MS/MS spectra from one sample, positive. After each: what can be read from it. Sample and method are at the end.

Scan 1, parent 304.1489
70.066[35] (C4H8N+)
72.081[7] (C4H10N+)
84.045[8] (C4H6NO+)
86.097[100] (C5H12N+)
88.040[16] (C3H6NO2+)
101.071[15] (C4H9N2O+)
104.053[7]
110.072[5] (C5H8N3+)
127.050[79] (C5H7N2O2+)
127.087[6] (C6H11N2O+)
132.102[53] (C6H14NO2+)
141.066[11] (C6H9N2O2+)
145.061[19] (C5H9N2O3+)
173.056[26] (C6H9N2O4+)
173.092[25] (C7H13N2O3+)
201.123[13] (C9H17N2O3+)
240.134[4] (C11H18N3O3+ (CH2O2 + H2O lost))
247.130[5] (C10H19N2O5+ (C2H3NO lost))
Interpretation: Ion C12H22N3O6+, likely [M+H]+ of C12H21N3O6; structure open. (p = 1.00). RT = 4.1 min.
Chance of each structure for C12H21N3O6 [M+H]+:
  Gly-Asp-Ile, CCC(C)C(NC(=O)C(CC(=O)O)NC(=O)CN)C(=O)O, p=0.09
  Gly-Asp-Leu, CC(C)CC(NC(=O)C(CC(=O)O)NC(=O)CN)C(=O)O, p=0.07
  something else, p=0.84

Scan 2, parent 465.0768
71.013[3]
71.050[3]
73.029[1]
98.985[100] (H4O4P+)
99.045[43] (C5H7O2+)
116.995[3]
117.055[16] (C5H9O3+)
135.065[39] (C5H11O4+)
233.042[24] (C5H14O8P+)
Interpretation: Ion formula C10H27O16P2+; adduct and structure open. Likely class: Organic phosphoric acids and derivatives. (p = 0.99). RT = 4.1 min.
Chance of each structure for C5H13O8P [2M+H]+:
  Xylitol 5-phosphate, O=P(O)(O)OCC(O)C(O)C(O)CO, p=0.30
  something else, p=0.70

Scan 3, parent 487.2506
70.066[83] (C4H8N+)
72.082[29] (C4H10N+)
84.045[7] (C4H6NO+)
84.082[8] (C5H10N+)
86.097[9] (C5H12N+)
120.966[12]
127.087[10] (C6H11N2O+)
129.103[8] (C6H13N2O+)
141.103[12] (C7H13N2O+)
157.098[15] (C7H13N2O2+)
185.092[14] (C8H13N2O3+)
186.124[21] (C8H16N3O2+)
187.108[100] (C8H15N2O3+)
197.092[14] (C9H13N2O3+)
214.119[33] (C9H16N3O3+)
230.114[8] (C9H16N3O4+)
255.024[77] (C7H5N5O6+•)
274.140[35] (C11H20N3O5+)
Interpretation: Ion C20H35N6O8+, likely [M+H]+ of C20H34N6O8; structure open. Likely class: Polypeptides. (p = 0.97). RT = 4.1 min

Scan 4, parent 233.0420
71.013[4] (C3H3O2+)
71.050[4] (C4H7O+)
73.029[1]
74.061[3]
81.034[1]
86.097[6]
98.985[100] (H4O4P+)
99.045[40] (C5H7O2+)
116.995[3]
117.055[12] (C5H9O3+)
135.065[13] (C5H11O4+ (H3PO4 lost))
169.061[2]
Interpretation: Ion C5H14O8P+, likely [M+H]+ of C5H13O8P; structure open. Likely class: Organic phosphoric acids and derivatives. (p = 1.00). RT = 4.1 min.
Chance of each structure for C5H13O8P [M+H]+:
  Xylitol 5-phosphate, O=P(O)(O)OCC(O)C(O)C(O)CO, p=0.44
  something else, p=0.56

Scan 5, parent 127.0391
70.066[1]
71.050[8] (C4H7O+ (C2O2 lost))
79.055[1]
81.034[28] (C5H5O+ (CH2O2 lost))
81.070[2]
82.029[1]
83.013[2] (C4H3O2+ (C2H4O lost))
83.050[2] (C5H7O+ (CO2 lost))
84.045[1]
85.029[2] (C4H5O2+ (C2H2O lost))
85.048[1]
97.029[2] (C5H5O2+ (CH2O lost))
97.048[1]
99.045[8] (C5H7O2+ (CO lost))
109.029[49] (C6H5O2+ (H2O lost))
109.065[1]
110.024[1]
127.039[100] (precursor)
Interpretation: Ion formula C6H7O3+; adduct and structure open. (p = 1.00). RT = 4.1 min

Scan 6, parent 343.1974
70.066[75] (C4H8N+)
71.069[4]
72.081[87] (C4H10N+)
84.045[15] (C4H6NO+)
84.081[6] (C5H10N+)
86.097[7] (C5H12N+)
102.055[19] (C4H8NO2+)
110.072[6] (C5H8N3+)
116.071[100] (C5H10NO2+)
118.087[11] (C5H12NO2+)
181.097[12] (C9H13N2O2+)
183.150[4]
187.108[4]
201.124[34] (C9H17N2O3+)
209.092[11] (C10H13N2O3+)
227.103[8] (C10H15N2O4+)
229.118[32] (C10H17N2O4+)
231.117[4]
Interpretation: Ion C15H27N4O5+, likely [M+H]+ of C15H26N4O5; structure open. (p = 0.97). RT = 4.2 min

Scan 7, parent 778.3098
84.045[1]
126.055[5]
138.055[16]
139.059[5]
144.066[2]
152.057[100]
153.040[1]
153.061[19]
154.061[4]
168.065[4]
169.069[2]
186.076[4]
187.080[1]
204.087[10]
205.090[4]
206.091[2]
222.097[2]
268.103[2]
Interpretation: Not annotated. RT = 4.3 min

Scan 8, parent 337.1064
70.066[13] (C4H8N+)
84.045[6] (C4H6NO+)
86.097[6] (C5H12N+)
98.061[100] (C5H8NO+)
102.055[4] (C4H8NO2+)
105.001[60] (C3H5O2S+)
107.050[6] (C7H7O+)
144.066[21] (C6H10NO3+)
148.043[10] (C5H10NO2S+)
156.048[8] (C7H10NOS+)
162.058[7] (C6H12NO2S+)
177.022[51] (C6H9O4S+)
190.053[42] (C7H12NO3S+)
194.048[33] (C6H12NO4S+)
273.108[5]
274.074[8] (C11H16NO5S+ (CH5NO2 lost))
277.117[5]
337.106[19] (precursor)
Interpretation: Ion C12H21N2O7S+, likely [M+H]+ of C12H20N2O7S; structure open. Likely class: Carboxylic acids and derivatives. (p = 0.98). RT = 4.4 min.
Chance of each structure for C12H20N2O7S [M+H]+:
  NC(CCCC(=O)NC(CSCCC(=O)O)C(=O)O)C(=O)O (in silico), p=0.19
  something else, p=0.81

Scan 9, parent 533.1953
83.011[3] (C2H4NaO2+)
96.045[4] (C5H6NO+)
126.055[4] (C6H8NO2+)
138.055[24] (C7H8NO2+)
148.037[3] (C6H7NNaO2+)
208.058[11] (C8H11NNaO4+)
226.069[32] (C8H13NNaO5+)
244.079[23] (C8H15NNaO6+)
258.095[5] (C9H17NNaO6+)
298.090[8] (C11H17NNaO7+)
300.105[3]
330.116[9] (C12H21NNaO8+)
351.116[9] (C14H20N2NaO7+)
411.137[15] (C16H24N2NaO9+)
429.148[8] (C16H26N2NaO10+)
461.174[21] (C17H30N2NaO11+ (C3H4O2 lost))
501.169[41] (C19H30N2NaO12+ (CH4O lost))
533.196[100] (precursor)
Interpretation: Ion C20H34N2NaO13+, likely [M+Na]+ of C20H34N2O13; structure open. Likely class: Organooxygen compounds. (p = 0.99). RT = 4.4 min.
Chance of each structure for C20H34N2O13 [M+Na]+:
  COC1OC(CO)C(OC2OC(CO)C(O)C(O)C2NC(C)=O)C(OC(C)C(=O)O)C1NC(C)=O (in silico), p=0.18
  something else, p=0.82

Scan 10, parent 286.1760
70.066[31] (C4H8N+)
72.081[65] (C4H10N+)
84.045[4] (C4H6NO+)
84.081[11] (C5H10N+)
86.097[100] (C5H12N+)
112.087[5] (C5H10N3+)
115.087[4] (C5H11N2O+)
116.071[11] (C5H10NO2+)
129.102[4] (C6H13N2O+)
130.087[6] (C6H12NO2+)
147.113[6] (C6H15N2O2+)
156.113[7] (C7H14N3O+)
158.092[9] (C6H12N3O2+)
175.119[39]
185.165[46] (C10H21N2O+)
189.123[10] (C8H17N2O3+ (C5H7NO lost))
213.160[19] (C11H21N2O2+ (C2H3NO2 lost))
271.176[7]
Interpretation: Ion C13H24N3O4+, likely [M+H]+ of C13H23N3O4; structure open. (p = 0.96). RT = 4.4 min

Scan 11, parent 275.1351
70.066[4] (C4H8N+)
72.045[20] (C3H6NO+)
86.097[4]
88.040[9] (C3H6NO2+)
95.061[3]
105.066[29] (C3H9N2O2+)
114.055[100] (C5H8NO2+)
141.066[14] (C6H9N2O2+)
142.050[11] (C6H8NO3+)
154.097[6] (C7H12N3O+)
162.087[15] (C5H12N3O3+)
171.076[4] (C7H11N2O3+)
172.108[3]
200.103[13] (C8H14N3O3+ (C2H5NO2 lost))
201.087[4]
218.113[15] (C8H16N3O4+ (C2H3NO lost))
244.093[10] (C9H14N3O5+ (CH5N lost))
275.134[3] (precursor)
Interpretation: Ion C10H19N4O5+, likely [M+H]+ of C10H18N4O5; structure open. (p = 0.99). RT = 4.5 min

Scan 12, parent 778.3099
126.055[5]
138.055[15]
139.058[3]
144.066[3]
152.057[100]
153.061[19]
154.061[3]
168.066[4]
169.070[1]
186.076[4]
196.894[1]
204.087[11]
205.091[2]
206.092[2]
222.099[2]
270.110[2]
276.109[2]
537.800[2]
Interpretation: Unknown. RT = 4.5 min

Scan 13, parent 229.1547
70.066[15] (C4H8N+)
71.069[2]
72.081[3]
82.029[2]
82.066[2]
86.097[100] (C5H12N+)
88.040[4]
96.045[3]
98.061[12] (C5H8NO+)
102.055[2]
114.055[3]
116.071[2]
118.087[2]
126.055[3]
144.066[14] (C6H10NO3+ (C5H11N lost))
172.060[4]
185.092[3]
189.087[2]
Interpretation: Ion formula C11H21N2O3+; adduct and structure open. Likely class: Carboxylic acids and derivatives. May be an in-source fragment. (p = 1.00). RT = 4.5 min

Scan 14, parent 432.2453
70.066[36] (C4H8N+)
72.081[75] (C4H10N+)
84.045[12] (C4H6NO+)
86.097[100] (C5H12N+)
101.071[12] (C4H9N2O+)
130.050[13] (C5H8NO3+)
133.061[31] (C4H9N2O3+)
145.097[12] (C6H13N2O2+)
147.076[21] (C5H11N2O3+)
173.128[19] (C8H17N2O2+)
183.112[17] (C9H15N2O2+)
201.123[11]
210.079[15] (C13H10N2O+•)
230.078[17] (C8H12N3O5+)
232.129[24] (C9H18N3O4+)
260.162[12] (C11H22N3O4+)
282.181[16] (C14H24N3O3+)
343.160[12]
Interpretation: Ion C18H34N5O7+, likely [M+H]+ of C18H33N5O7; structure open. (p = 0.93). RT = 4.5 min

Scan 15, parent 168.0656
70.066[16] (C4H8N+ (C4H2O3 lost))
71.050[49] (C4H7O+ (C4H3NO2 lost))
72.045[34] (C3H6NO+ (C5H4O2 lost))
81.070[16] (C6H9+ (C2HNO3 lost))
82.066[27] (C5H8N+ (C3H2O3 lost))
84.045[15] (C4H6NO+ (C4H4O2 lost))
96.045[14] (C5H6NO+ (C3H4O2 lost))
96.081[17] (C6H10N+ (C2O3 lost))
100.076[37]
110.060[26] (C6H8NO+ (C2H2O2 lost))
114.055[24] (C5H8NO2+ (C3H2O lost))
124.040[13] (C6H6NO2+ (C2H4O lost))
124.076[54] (C7H10NO+ (CO2 lost))
128.071[100]
142.050[21] (C6H8NO3+ (C2H2 lost))
142.086[22]
150.078[58]
152.071[34]
Interpretation: Ion formula C8H10NO3+; adduct and structure open. (p = 0.99). RT = 4.5 min

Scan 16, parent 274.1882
70.066[61] (C4H8N+)
72.081[44] (C4H10N+)
84.045[12] (C4H6NO+)
84.081[12] (C5H10N+)
86.097[85] (C5H12N+)
98.061[17] (C5H8NO+)
101.071[34] (C4H9N2O+)
114.055[11] (C5H8NO2+)
115.087[12] (C5H11N2O+)
116.071[23] (C5H10NO2+)
125.071[11] (C6H9N2O+)
143.082[71] (C6H11N2O2+)
157.134[19] (C8H17N2O+)
158.092[18] (C6H12N3O2+)
175.119[62] (C6H15N4O2+ (C5H9NO lost))
185.091[11] (C6H11N5O2+•)
185.128[13] (C9H17N2O2+ (C2H7N3O lost))
274.187[100] (precursor)
Interpretation: Ion C11H24N5O3+; neutral C11H23N5O3, RDBE 3; structure open. RT = 4.6 min

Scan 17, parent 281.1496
70.066[1]
72.081[100] (C4H10N+ valine immonium)
91.055[6] (C7H7+ benzyl/tropylium)
118.087[1]
119.049[7] (C8H7O+)
120.081[2]
121.065[2]
123.044[2] (C7H7O2+)
136.076[68] (C8H10NO+ tyrosine immonium)
147.044[2] (C9H7O2+)
165.055[7] (C9H9O3+ from *C(Cc1ccc(O)cc1)C(=O)O)
182.081[18] (C9H12NO3+ from *NC(Cc1ccc(O)cc1)C(=O)O)
235.144[3] (C13H19N2O2+ (CH2O2 lost))
281.149[7] (precursor)
Interpretation: Neutral formula C14H20N2O4 ([M+H]+); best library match Val-Tyr, SMILES CC(C)C(N)C(=O)NC(Cc1ccc(O)cc1)C(=O)O. Class: Organic acids and derivatives > Carboxylic acids and derivatives. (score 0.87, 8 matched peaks). RT = 4.6 min

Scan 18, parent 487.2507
70.066[75] (C4H8N+)
72.081[22] (C4H10N+)
84.082[6] (C5H10N+)
86.097[4]
127.087[11] (C6H11N2O+)
129.103[10] (C6H13N2O+)
141.102[9] (C7H13N2O+)
157.097[16] (C7H13N2O2+)
169.097[9] (C8H13N2O2+)
185.092[15] (C8H13N2O3+)
186.124[25] (C8H16N3O2+)
187.108[100] (C8H15N2O3+)
197.092[19] (C9H13N2O3+)
214.119[34] (C9H16N3O3+)
230.113[4] (C9H16N3O4+)
242.114[7] (C10H16N3O4+)
274.140[34] (C11H20N3O5+)
301.151[11] (C12H21N4O5+)
Interpretation: Ion C20H35N6O8+, likely [M+H]+ of C20H34N6O8; structure open. Likely class: Polypeptides. (p = 0.99). RT = 4.6 min

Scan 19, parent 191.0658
70.029[100] (C3H4NO+)
70.066[17] (C4H8N+)
74.024[56] (C2H4NO2+)
74.061[28] (C3H8NO+)
76.040[74] (C2H6NO2+)
86.061[30] (C4H8NO+)
88.040[11] (C3H6NO2+)
107.086[9]
110.036[9]
114.055[14] (C5H8NO2+ (CH3NO3 lost))
120.081[11]
128.071[18]
145.061[74] (C5H9N2O3+ (CH2O2 lost))
162.055[12]
163.059[95]
172.952[16]
173.093[8]
191.068[13] (precursor)
Interpretation: Ion C6H11N2O5+, likely [M+H]+ of C6H10N2O5; structure open. (p = 0.98). RT = 4.6 min.
Chance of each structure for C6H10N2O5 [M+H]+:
  H-ASP(GLY-OH)-OH, NC(CC(=O)NCC(=O)O)C(=O)O, p=0.13
  something else, p=0.87

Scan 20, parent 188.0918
70.066[1]
71.050[31] (C4H7O+)
72.045[7] (C3H6NO+)
82.066[2]
90.055[14] (C3H8NO2+ (C5H6O2 lost))
96.081[2]
100.076[8] (C5H10NO+ (C3H4O3 lost))
110.060[1]
124.076[4]
128.071[100] (C6H10NO2+ (C2H4O2 lost))
142.086[11] (C7H12NO2+ (CH2O2 lost))
152.070[1]
160.097[5] (C7H14NO3+ (CO lost))
170.081[8] (C8H12NO3+ (H2O lost))
188.092[15] (precursor)
Interpretation: Ion C8H14NO4+, likely [M+H]+ of C8H13NO4; structure open. (p = 0.75). RT = 4.6 min

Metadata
Organism or sample type: Streptomyces clavuligerus
Study design: Streptomyces clavuligerus wild type and strains overexpressing frr, rpsL or rpsL variants (K88E, L90K, R94G) were grown on solid media and extracted with methanol or ethyl acetate. Untargeted LC-MS/MS and molecular networking were used to find specialized metabolites, including ones from silent gene clusters.
Strain: ATCC 27064
Project: Streptomyces clavuligerus Lab
Accession: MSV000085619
